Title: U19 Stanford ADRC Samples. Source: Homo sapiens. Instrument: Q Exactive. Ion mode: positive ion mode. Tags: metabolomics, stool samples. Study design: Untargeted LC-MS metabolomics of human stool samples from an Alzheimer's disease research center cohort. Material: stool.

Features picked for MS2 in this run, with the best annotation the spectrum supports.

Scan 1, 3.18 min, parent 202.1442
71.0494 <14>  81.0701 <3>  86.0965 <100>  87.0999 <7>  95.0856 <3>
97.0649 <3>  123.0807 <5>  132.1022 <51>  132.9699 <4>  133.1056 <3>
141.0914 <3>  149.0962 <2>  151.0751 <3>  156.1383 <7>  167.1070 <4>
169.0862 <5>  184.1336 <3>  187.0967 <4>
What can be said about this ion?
C10H20NO3+; most likely C10H19NO3 as [M+H]+. No structure assigned. Likely class: Carboxylic acids and derivatives. Confidence 0.96.
Assigned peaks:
- m/z 71.0494 C4H7O+ (C6H13NO2 lost)
- m/z 86.0965 C5H12N+ (C5H8O3 lost)
- m/z 123.0807 C8H11O+ (C2H9NO2 lost)
- m/z 132.1022 C6H14NO2+ (C4H6O lost)
- m/z 156.1383 C9H18NO+ (CH2O2 lost)

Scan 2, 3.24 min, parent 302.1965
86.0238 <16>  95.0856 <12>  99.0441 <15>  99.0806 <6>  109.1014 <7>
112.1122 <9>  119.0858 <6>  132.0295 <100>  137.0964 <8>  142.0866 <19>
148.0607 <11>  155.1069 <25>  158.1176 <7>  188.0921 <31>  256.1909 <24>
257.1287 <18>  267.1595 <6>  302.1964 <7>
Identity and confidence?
C15H28NO5+; most likely C15H27NO5 as [M+H]+. No structure assigned. Confidence 0.95.
Assigned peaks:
- m/z 86.0238 C3H4NO2+
- m/z 95.0856 C7H11+
- m/z 99.0441 C5H7O2+
- m/z 99.0806 C6H11O+
- m/z 109.1014 C8H13+ (C7H15NO5 lost)
- m/z 112.1122 C7H14N+ (C8H14O5 lost)
- m/z 119.0858 C9H11+ (C6H17NO5 lost)
- m/z 132.0295 C4H6NO4+ (C11H22O lost)
- m/z 137.0964 C9H13O+ (C6H15NO4 lost)
- m/z 142.0866 C7H12NO2+ (C8H16O3 lost)
- m/z 148.0607 C5H10NO4+ (C10H18O lost)
- m/z 155.1069 C9H15O2+ (C6H13NO3 lost)
- m/z 158.1176 C8H16NO2+ (C7H12O3 lost)
- m/z 188.0921 C8H14NO4+ (C7H14O lost)
- m/z 256.1909 C14H26NO3+ (CH2O2 lost)
- m/z 267.1595 C15H23O4+ (H2O + NH3 lost)
- m/z 302.1964 C15H28NO5+ precursor

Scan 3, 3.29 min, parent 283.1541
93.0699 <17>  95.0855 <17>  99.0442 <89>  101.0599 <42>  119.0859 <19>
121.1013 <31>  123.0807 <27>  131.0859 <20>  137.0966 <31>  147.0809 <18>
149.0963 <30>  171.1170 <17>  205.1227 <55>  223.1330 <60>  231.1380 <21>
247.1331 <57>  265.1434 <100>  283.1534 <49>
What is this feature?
Best ion formula, uncertain: C15H23O5+. Confidence 0.90.
Assigned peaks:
- m/z 93.0699 C7H9+ (C8H14O5 lost)
- m/z 95.0855 C7H11+ (C8H12O5 lost)
- m/z 99.0442 C5H7O2+ (C10H16O3 lost)
- m/z 101.0599 C5H9O2+ (C10H14O3 lost)
- m/z 119.0859 C9H11+ (C6H12O5 lost)
- m/z 121.1013 C9H13+ (C6H10O5 lost)
- m/z 123.0807 C8H11O+ (C7H12O4 lost)
- m/z 131.0859 C10H11+ (C5H12O5 lost)
- m/z 137.0966 C9H13O+ (C6H10O4 lost)
- m/z 147.0809 C10H11O+ (C5H12O4 lost)
- m/z 149.0963 C10H13O+ (C5H10O4 lost)
- m/z 171.1170 C13H15+ (C2H8O5 lost)
- m/z 205.1227 C13H17O2+ (C2H6O3 lost)
- m/z 223.1330 C13H19O3+ (C2H4O2 lost)
- m/z 247.1331 C15H19O3+ (2 H2O lost)
- m/z 265.1434 C15H21O4+ (H2O lost)
- m/z 283.1534 C15H23O5+ precursor

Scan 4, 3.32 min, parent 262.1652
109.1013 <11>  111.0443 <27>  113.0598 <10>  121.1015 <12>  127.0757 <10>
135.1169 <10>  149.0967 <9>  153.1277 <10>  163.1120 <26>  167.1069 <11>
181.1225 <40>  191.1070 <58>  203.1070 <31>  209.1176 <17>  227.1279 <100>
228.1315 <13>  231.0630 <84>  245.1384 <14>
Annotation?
C12H24NO5+; most likely C12H20O5 as [M+NH4]+. No structure assigned. Confidence 0.93.
Assigned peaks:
- m/z 109.1013 C8H13+ (C4H11NO5 lost)
- m/z 111.0443 C6H7O2+ (C6H17NO3 lost)
- m/z 113.0598 C6H9O2+ (C6H15NO3 lost)
- m/z 121.1015 C9H13+ (C3H11NO5 lost)
- m/z 127.0757 C7H11O2+ (C5H13NO3 lost)
- m/z 135.1169 C10H15+ (C2H9NO5 lost)
- m/z 149.0967 C10H13O+ (C2H11NO4 lost)
- m/z 153.1277 C10H17O+ (C2H7NO4 lost)
- m/z 163.1120 C11H15O+ (CH9NO4 lost)
- m/z 167.1069 C10H15O2+ (C2H9NO3 lost)
- m/z 181.1225 C11H17O2+ (CH7NO3 lost)
- m/z 191.1070 C12H15O2+ (H9NO3 lost)
- m/z 209.1176 C12H17O3+ (2 H2O + NH3 lost)
- m/z 227.1279 C12H19O4+ (H2O + NH3 lost)
- m/z 245.1384 C12H21O5+ (NH3 lost)
Structure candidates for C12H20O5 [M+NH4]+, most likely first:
- 4-Oxododecanedioic acid, O=C(O)CCCCCCCC(=O)CCC(=O)O: 0.30
- 6-Oxododecanedioic acid, O=C(O)CCCCCC(=O)CCCCC(=O)O: 0.04
- none of these: 0.66

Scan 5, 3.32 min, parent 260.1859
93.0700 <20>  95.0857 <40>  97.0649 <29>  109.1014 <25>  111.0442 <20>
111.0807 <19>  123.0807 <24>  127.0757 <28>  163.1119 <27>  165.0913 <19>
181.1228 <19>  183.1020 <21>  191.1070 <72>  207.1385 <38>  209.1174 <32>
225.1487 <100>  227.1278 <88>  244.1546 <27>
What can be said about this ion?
Composition C13H26NO4+; not identified further. Confidence 1.00.
Assigned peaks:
- m/z 93.0700 C7H9+ (C6H17NO4 lost)
- m/z 95.0857 C7H11+ (C6H15NO4 lost)
- m/z 97.0649 C6H9O+ (C7H17NO3 lost)
- m/z 109.1014 C8H13+ (C5H13NO4 lost)
- m/z 111.0442 C6H7O2+ (C7H19NO2 lost)
- m/z 111.0807 C7H11O+ (C6H15NO3 lost)
- m/z 123.0807 C8H11O+ (C5H15NO3 lost)
- m/z 127.0757 C7H11O2+ (C6H15NO2 lost)
- m/z 163.1119 C11H15O+ (C2H11NO3 lost)
- m/z 165.0913 C10H13O2+ (C3H13NO2 lost)
- m/z 181.1228 C11H17O2+ (C2H9NO2 lost)
- m/z 183.1020 C10H15O3+ (C3H11NO lost)
- m/z 207.1385 C13H19O2+ (2 H2O + NH3 lost)
- m/z 225.1487 C13H21O3+ (H2O + NH3 lost)
- m/z 244.1546 C12H22NO4+ (CH4 lost)
